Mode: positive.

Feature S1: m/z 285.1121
57.034 (5) [C3H5O+] / 75.044 (3) / 97.028 (3) / 98.032 (2) / 145.028 (13) [C9H5O2+ loss of C8H12O2] / 147.044 (14) [C9H7O2+ loss of C8H10O2] /
149.060 (6) [C9H9O2+ loss of C8H8O2] / 151.039 (3) / 152.042 (3) / 161.059 (79) [C10H9O2+ loss of C7H8O2] / 175.075 (7) [C11H11O2+ loss of C6H6O2] / 177.054 (100) [C10H9O3+ loss of C7H8O] /
179.070 (16) [C10H11O3+ loss of C7H6O] / 180.041 (2) / 193.049 (3) / 195.065 (20) [C10H11O4+ loss of C7H6] / 203.070 (15) [C12H11O3+ loss of C5H6O] / 221.060 (3) /
221.081 (7) [C12H13O4+ loss of C5H4] / 225.091 (7) [C15H13O2+ loss of C2H4O2] / 251.053 (2) / 253.086 (15) [C16H13O3+ loss of CH4O] / 257.079 (2)
Result: Ion formula C17H17O4+; adduct and structure open. Confidence 1.00. Elutes at 494 s.

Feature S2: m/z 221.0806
57.070 (2) / 81.070 (14) [C6H9+ loss of C6H4O4] / 93.070 (3) / 95.085 (13) / 97.029 (3) / 107.085 (10) [C8H11+ loss of C4H2O4] /
121.101 (4) / 135.117 (34) / 151.039 (5) [C8H7O3+ loss of C4H6O] / 153.054 (4) [C8H9O3+ loss of C4H4O] / 161.059 (100) [C10H9O2+ loss of C2H4O2] / 175.039 (4) [C10H7O3+ loss of C2H6O] /
175.074 (20) [C11H11O2+ loss of CH2O2] / 176.079 (5) / 182.226 (3) / 203.035 (4) / 203.070 (12) [C12H11O3+ loss of H2O] / 221.081 (11) [C12H13O4+ (precursor)]
Result: C12H13O4+; most likely C12H12O4 as [M+H]+. No structure assigned. Confidence 0.91. Elutes at 495 s.

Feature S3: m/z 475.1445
97.028 (100) [C5H5O2+] / 137.060 (3) / 181.049 (56) [C9H9O4+] / 211.060 (63) [C10H11O5+] / 221.080 (6) [C12H13O4+] / 249.076 (16) [C13H13O5+] /
277.071 (7) [C14H13O6+ loss of C6H14O7]
Result: Ion formula C20H27O13+; adduct and structure open. Class: Tannins. Confidence 0.98. Elutes at 495 s.

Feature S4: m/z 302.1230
123.044 (2) / 137.060 (61) [C8H9O2+ loss of C5H11NO5] / 149.023 (2) / 149.060 (3) / 153.054 (7) [C8H9O3+ loss of C5H11NO4] / 161.059 (100) [C10H9O2+ loss of C3H11NO5] /
162.062 (3) / 175.075 (11) [C11H11O2+ loss of C2H9NO5] / 179.034 (3) / 179.070 (19) [C10H11O3+ loss of C3H9NO4] / 203.070 (65) [C12H11O3+ loss of CH9NO4] / 204.074 (3) /
221.080 (56) [C12H13O4+ loss of CH7NO3] / 222.086 (3) / 245.081 (13) / 246.085 (2) / 257.081 (2) / 267.087 (3)
Result: C13H20NO7+; most likely C13H16O7 as [M+NH4]+. No structure assigned. Confidence 0.96. Elutes at 496 s.

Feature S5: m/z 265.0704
97.028 (30) [C5H5O2+ loss of C8H8O4] / 151.039 (7) [C8H7O3+ loss of C5H6O3] / 163.039 (9) [C9H7O3+ loss of C4H6O3] / 177.091 (2) / 181.049 (31) [C9H9O4+ loss of C4H4O2] / 205.086 (7) /
219.065 (13) [C12H11O4+ loss of CH2O2] / 247.059 (100) [C13H11O5+ loss of H2O] / 248.064 (7) / 265.071 (5) [C13H13O6+ (precursor)]
Result: Ion formula C13H13O6+; adduct and structure open. Confidence 0.99. Elutes at 497 s.

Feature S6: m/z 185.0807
69.045 (4) / 75.026 (5) / 84.960 (23) / 93.070 (2) / 98.961 (7) / 99.969 (9) /
107.086 (4) / 110.036 (3) / 113.964 (4) / 114.956 (16) / 115.964 (11) / 117.980 (6) /
121.101 (3) / 125.060 (30) [C7H9O2+ loss of C2H4O2] / 125.986 (4) / 143.063 (9) / 143.960 (3) / 152.047 (2) /
153.054 (100) [C8H9O3+ loss of CH4O] / 154.062 (25) [C8H10O3+•] / 167.034 (23) / 167.098 (3) / 170.057 (16) [C8H10O4+•] / 185.081 (34) [C9H13O4+ (precursor)]
Result: C9H13O4+; most likely C9H12O4 as [M+H]+. No structure assigned. Confidence 0.97. Elutes at 498 s.

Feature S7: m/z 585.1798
97.028 (100) [C5H5O2+] / 140.046 (8) / 151.039 (64) [C8H7O3+] / 152.042 (3) / 165.054 (3) / 169.049 (4) [C8H9O4+] /
181.049 (13) [C9H9O4+] / 219.064 (10) [C12H11O4+] / 247.060 (32) [C13H11O5+] / 265.071 (3)
Result: Ion formula C26H33O15+; adduct and structure open. Class: Tannins. Confidence 0.91. Elutes at 498 s.

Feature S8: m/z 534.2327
135.044 (3) / 137.060 (100) [C8H9O2+] / 138.063 (3) / 147.044 (6) [C9H7O2+] / 149.060 (9) [C9H9O2+] / 151.075 (3) /
161.059 (5) [C10H9O2+] / 167.070 (6) [C9H11O3+] / 179.070 (4) / 221.060 (2) / 253.086 (2) / 265.086 (4) [C17H13O3+] /
271.096 (31) [C16H15O4+] / 273.112 (4) [C16H17O4+] / 285.112 (8) [C17H17O4+] / 297.112 (12) [C18H17O4+] / 315.122 (4)
Result: C27H36NO10+; most likely C27H32O10 as [M+NH4]+. No structure assigned. Class: Dibenzylbutane lignans. Confidence 0.98. Elutes at 499 s.
Candidates for C27H32O10 [M+NH4]+, with the chance of each: COc1cc(C(O)C(CO)Oc2ccc(C(O)C(CO)c3ccc(O)c(OC)c3)cc2OC)ccc1O, p=0.44; COc1cc(C(O)C(CO)Oc2ccc(C(O)C(CO)Oc3ccccc3OC)cc2OC)ccc1O, p=0.06; not listed, p=0.50

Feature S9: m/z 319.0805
123.044 (61) [C7H7O2+ loss of C9H8O5] / 124.047 (2) / 153.054 (4) / 167.034 (5) [C8H7O4+ loss of C8H8O3] / 201.054 (4) / 245.080 (100) [C14H13O4+ loss of C2H2O3] /
246.084 (8) / 259.059 (6) [C14H11O5+ loss of C2H4O2] / 273.075 (85) [C15H13O5+ loss of CH2O2] / 274.079 (8) / 301.070 (14) [C16H13O6+ loss of H2O]
Result: C16H15O7+; most likely C16H14O7 as [M+H]+. No structure assigned. Confidence 0.99. Elutes at 499 s.
Candidates for C16H14O7 [M+H]+, with the chance of each: COc1cc(O)c2c(c1)OC(c1ccc(O)c(O)c1)C(O)C2=O, p=0.19; not listed, p=0.81

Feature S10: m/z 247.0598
61.905 (4) / 62.944 (4) / 71.090 (4) / 97.028 (9) [C5H5O2+ loss of C8H6O3] / 121.028 (5) [C7H5O2+ loss of C6H6O3] / 139.817 (6) /
163.039 (63) [C9H7O3+ loss of C4H4O2] / 191.071 (13) / 219.065 (50) [C12H11O4+ loss of CO] / 220.067 (6) / 247.060 (100) [C13H11O5+ (precursor)]
Result: Ion formula C13H11O5+; adduct and structure open. Confidence 0.99. Elutes at 505 s.

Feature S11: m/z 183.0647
72.937 (8) / 77.038 (16) [C6H5+ loss of C3H6O4] / 95.049 (100) [C6H7O+ loss of C3H4O3] / 95.956 (2) / 96.052 (3) / 97.969 (11) /
113.964 (42) / 123.044 (67) [C7H7O2+ loss of C2H4O2] / 124.047 (4) / 140.047 (30) [C7H8O3+•] / 141.959 (13) / 155.070 (36) [C8H11O3+ loss of CO] /
183.065 (11) [C9H11O4+ (precursor)]
Result: Ion formula C9H11O4+; adduct and structure open. Possibly formed in the source. Confidence 1.00. Elutes at 505 s.

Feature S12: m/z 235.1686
55.054 (9) [C4H7+ loss of C11H16O2] / 67.054 (6) [C5H7+ loss of C10H16O2] / 71.049 (6) [C4H7O+ loss of C11H16O] / 81.070 (26) [C6H9+ loss of C9H14O2] / 83.049 (15) [C5H7O+ loss of C10H16O] / 89.059 (30) /
91.054 (15) [C7H7+ loss of C8H16O2] / 93.070 (100) [C7H9+ loss of C8H14O2] / 95.049 (7) [C6H7O+ loss of C9H16O] / 95.085 (7) [C7H11+ loss of C8H12O2] / 97.028 (7) [C5H5O2+ loss of C10H18] / 101.060 (75) [C5H9O2+ loss of C10H14] /
105.069 (7) [C8H9+ loss of C7H14O2] / 107.085 (7) [C8H11+ loss of C7H12O2] / 111.044 (32) [C6H7O2+ loss of C9H16] / 111.080 (9) [C7H11O+ loss of C8H12O] / 121.101 (11) [C9H13+ loss of C6H10O2] / 147.117 (6) [C11H15+ loss of C4H8O2] /
155.070 (34) / 159.065 (25) / 173.080 (60) / 177.090 (10) [C11H13O2+ loss of C4H10] / 189.021 (27) / 199.097 (8) /
217.107 (88) / 217.160 (6) / 218.110 (22) / 235.169 (54) [C15H23O2+ (precursor)]
Result: Ion formula C15H23O2+; adduct and structure open. Confidence 0.99. Elutes at 506 s.

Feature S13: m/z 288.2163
55.054 (46) [C4H7+] / 67.054 (5) [C5H7+] / 69.070 (7) [C5H9+] / 71.049 (35) [C4H7O+] / 81.070 (9) [C6H9+] / 83.049 (100) [C5H7O+] /
91.054 (9) [C7H7+ loss of C8H23NO4] / 93.070 (33) [C7H9+ loss of C8H21NO4] / 95.086 (5) [C7H11+ loss of C8H19NO4] / 101.059 (62) [C5H9O2+ loss of C10H21NO2] / 102.062 (4) / 105.070 (22) [C8H9+ loss of C7H21NO4] /
107.049 (33) [C7H7O+ loss of C8H23NO3] / 107.085 (21) [C8H11+ loss of C7H19NO4] / 109.065 (5) [C7H9O+ loss of C8H21NO3] / 109.101 (5) [C8H13+ loss of C7H17NO4] / 119.085 (47) [C9H11+ loss of C6H19NO4] / 121.101 (5) [C9H13+ loss of C6H17NO4] /
123.044 (8) [C7H7O2+ loss of C8H23NO2] / 133.101 (5) [C10H13+ loss of C5H17NO4] / 135.080 (9) [C9H11O+ loss of C6H19NO3] / 137.059 (5) [C8H9O2+ loss of C7H21NO2] / 147.117 (15) [C11H15+ loss of C4H15NO4] / 225.086 (4) /
243.065 (25) / 253.086 (5) / 261.024 (5) / 271.097 (18)
Result: C15H30NO4+; most likely C15H26O4 as [M+NH4]+. No structure assigned. Confidence 0.98. Elutes at 507 s.

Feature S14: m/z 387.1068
51.959 (4) / 67.989 (4) / 98.892 (5) / 111.044 (5) [C6H7O2+] / 125.060 (12) [C7H9O2+] / 136.002 (5) /
137.060 (21) [C8H9O2+] / 151.039 (100) [C8H7O3+] / 152.042 (5) / 161.166 (5) / 169.050 (10) [C8H9O4+] / 187.039 (11) [C11H7O3+] /
191.070 (9) [C11H11O3+ loss of C9H8O5] / 219.066 (12) [C12H11O4+ loss of C8H8O4] / 230.264 (5) / 299.090 (7) [C17H15O5+ loss of C3H4O3] / 315.718 (6) / 317.737 (6)
Result: C20H19O8+; most likely C20H18O8 as [M+H]+. No structure assigned. Confidence 0.85. Elutes at 508 s.
Candidates for C20H18O8 [M+H]+, with the chance of each: COc1cc(C(=O)OCC#CCOC(=O)c2ccc(O)c(OC)c2)ccc1O, p=0.21; 3,4-bis(4-hydroxy-3-methoxybenzoyl)oxolan-2-one, COc1cc(C(=O)C2COC(=O)C2C(=O)c2ccc(O)c(OC)c2)ccc1O, p=0.04; not listed, p=0.75

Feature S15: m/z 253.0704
86.047 (4) / 91.054 (7) [C7H7+ loss of C5H6O6] / 101.060 (12) [C5H9O2+ loss of C7H4O4] / 102.896 (4) / 118.095 (4) / 119.049 (39) [C8H7O+ loss of C4H6O5] /
137.060 (7) [C8H9O2+ loss of C4H4O4] / 141.987 (6) / 147.044 (100) [C9H7O2+ loss of C3H6O4] / 151.075 (6) [C9H11O2+ loss of C3H2O4] / 159.044 (7) [C10H7O2+ loss of C2H6O4] / 179.070 (35) [C10H11O3+ loss of C2H2O3] /
191.071 (6) [C11H11O3+ loss of CH2O3] / 194.218 (5) / 207.064 (8) [C11H11O4+ loss of CH2O2] / 207.974 (5) / 214.079 (5) / 220.274 (5) /
225.117 (6) / 235.061 (28)
Result: C12H13O6+; most likely C12H12O6 as [M+H]+. No structure assigned. Confidence 0.87. Elutes at 509 s.

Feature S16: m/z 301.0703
123.044 (20) [C7H7O2+ loss of C9H6O4] / 137.023 (3) [C7H5O3+ loss of C9H8O3] / 211.135 (2) / 213.055 (3) [C13H9O3+ loss of C3H4O3] / 241.049 (13) [C14H9O4+ loss of C2H4O2] / 241.780 (2) /
245.080 (19) [C14H13O4+ loss of C2O2] / 249.263 (2) / 249.889 (2) / 255.064 (3) [C15H11O4+ loss of CH2O2] / 255.726 (2) / 259.752 (2) /
260.110 (2) / 264.237 (3) / 269.045 (22) [C15H9O5+ loss of CH4O] / 272.793 (3) / 273.076 (4) [C15H13O5+ loss of CO] / 274.998 (2) /
277.228 (3) / 281.742 (3) / 281.771 (3) / 283.060 (3) [C16H11O5+ loss of H2O] / 284.057 (3) / 286.048 (2) [C15H10O6+•] /
288.770 (4) / 291.171 (5) / 296.063 (4) / 301.070 (100) [C16H13O6+ (precursor)]
Result: Ion formula C16H13O6+; adduct and structure open. Class: Isoflavonoids. Confidence 1.00. Elutes at 509 s.

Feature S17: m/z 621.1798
56.962 (3) / 61.063 (3) / 137.059 (4) / 321.076 (34) [C19H13O5+] / 333.075 (32) [C20H13O5+] / 351.085 (100) [C20H15O6+] /
352.089 (13) / 363.085 (56) [C21H15O6+] / 375.084 (16) / 377.100 (6) [C22H17O6+] / 381.096 (21) [C21H17O7+] / 387.085 (5) /
405.097 (45) / 417.097 (20) / 419.111 (4) / 429.099 (8) / 435.105 (26) / 447.106 (8) /
453.119 (6) [C24H21O9+ loss of C5H12O6] / 508.527 (3) / 541.499 (4)
Result: C29H33O15+; most likely C29H32O15 as [M+H]+. No structure assigned. Class: Flavonoids. Confidence 0.97. Elutes at 511 s.

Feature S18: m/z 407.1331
107.049 (14) [C7H7O+] / 121.028 (3) / 123.044 (3) / 135.044 (30) [C8H7O2+] / 137.059 (100) [C8H9O2+] / 147.044 (6) [C9H7O2+] /
149.059 (5) [C9H9O2+] / 151.039 (17) [C8H7O3+] / 167.070 (43) [C9H11O3+] / 172.808 (3) / 175.038 (5) [C10H7O3+] / 177.055 (7) [C10H9O3+] /
183.065 (3) / 189.055 (5) [C11H9O3+] / 201.054 (4) / 223.075 (12) [C15H11O2+ loss of C5H12O7] / 241.084 (5) [C15H13O3+ loss of C5H10O6] / 245.079 (4) /
251.070 (6) / 257.080 (12) [C15H13O4+ loss of C5H10O5] / 265.085 (5) [C17H13O3+ loss of C3H10O6] / 269.081 (30) [C16H13O4+ loss of C4H10O5] / 287.090 (12) [C16H15O5+ loss of C4H8O4] / 296.101 (3) /
310.362 (3) / 311.091 (6) [C18H15O5+ loss of C2H8O4] / 323.090 (15) [C19H15O5+ loss of CH8O4] / 335.092 (8) [C20H15O5+ loss of H8O4]
Result: C20H23O9+; most likely C20H22O9 as [M+H]+. No structure assigned. Confidence 0.97. Elutes at 512 s.

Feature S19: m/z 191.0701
57.070 (21) / 59.049 (100) [C3H7O+ loss of C8H4O2] / 73.065 (6) / 95.085 (7) / 101.060 (6) / 103.956 (6) /
105.963 (62) / 113.964 (4) / 117.070 (4) [C9H9+ loss of C2H2O3] / 121.064 (9) [C8H9O+ loss of C3H2O2] / 125.963 (4) / 131.049 (18) [C9H7O+ loss of C2H4O2] /
140.021 (4) / 145.064 (6) [C10H9O+ loss of CH2O2] / 149.023 (53) [C8H5O3+ loss of C3H6] / 149.060 (6) [C9H9O2+ loss of C2H2O] / 149.953 (30) / 150.027 (10) /
173.059 (14) [C11H9O2+ loss of H2O] / 174.055 (7) / 191.070 (57) [C11H11O3+ (precursor)]
Result: Ion formula C11H11O3+; adduct and structure open. Confidence 0.97. Elutes at 512 s.

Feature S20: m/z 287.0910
119.085 (2) / 123.044 (50) [C7H7O2+ loss of C9H8O3] / 125.060 (3) / 135.044 (3) / 147.044 (6) [C9H7O2+ loss of C7H8O3] / 153.054 (100) [C8H9O3+ loss of C8H6O2] /
154.058 (4) / 163.039 (8) [C9H7O3+ loss of C7H8O2] / 177.054 (12) [C10H9O3+ loss of C6H6O2] / 227.070 (3) / 255.064 (4) / 287.091 (3) [C16H15O5+ (precursor)]
Result: C16H15O5+; most likely C16H14O5 as [M+H]+. No structure assigned. Class: Isoflavonoids. Confidence 0.98. Elutes at 512 s.

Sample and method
The study covers: Aspergillaceae sp., Meruliaceae sp.
MS platform: Q Exactive Plus
Preparation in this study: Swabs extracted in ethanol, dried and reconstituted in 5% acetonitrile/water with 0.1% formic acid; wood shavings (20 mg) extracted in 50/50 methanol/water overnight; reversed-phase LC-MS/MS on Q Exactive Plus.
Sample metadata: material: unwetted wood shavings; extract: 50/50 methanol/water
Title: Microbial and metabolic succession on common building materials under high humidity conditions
